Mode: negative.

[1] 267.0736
# up to 5%
135.0297, 92.0236, 107.0354 [C3H7O4-], 108.0441, 91.9519
# 5 to 25%
79.9560, 151.0249, 80.9637, 150.0176, 66.0082, 59.0124
# over 25%
108.0189, 133.0144 [C4H5O5-], 126.0298
Annotation?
Likely formula C10H12N4O5 ([M-H]-, ion C10H11N4O5-). Retention time: 152 s. Collision energy 60.
Chance of each structure for C10H12N4O5 [M-H]-: O=c1[nH]c(=O)c2ncn(C3CC(O)C(CO)O3)c2[nH]1, p=7%; xanthosine, O=c1nc(O)c2c(ncn2C2CC(O)C(CO)O2)[nH]1, p=4%; O=c1[nH]c(=O)n2c3c1ncn3C(CO)OC(CO)C2, p=3%; none of these, p=86%

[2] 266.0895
# up to 5%
64.0299, 82.8827, 59.0123, 51.0035, 54.8917, 74.0836
# 5 to 25%
66.0083, 94.0284, 151.0253, 107.0349 [C3H7O4-]
# over 25%
108.0189, 133.0142, 126.0296, 80.9636, 79.9559
Annotation?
Likely formula C10H13N5O4 ([M-H]-, ion C10H12N5O4-). Retention time: 152 s. Collision energy 60.
Chance of each structure for C10H13N5O4 [M-H]-: 2'-Deoxyguanosine, N=c1nc(O)c2ncn(C3CC(O)C(CO)O3)c2[nH]1, p=23%; Nc1nc(=O)c2ncn(C3OC(CO)CC3O)c2[nH]1, p=10%; none of these, p=67%

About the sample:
Mass spectrometer: Thermo Q Exactive Orbitrap
Run type: pooled QC
Run details: material: Feces; chromatography: Reversed phase; ACQUITY UPLC HSS T3 (100 x 2.1mm, 1.8um); duration: 2 weeks
Project: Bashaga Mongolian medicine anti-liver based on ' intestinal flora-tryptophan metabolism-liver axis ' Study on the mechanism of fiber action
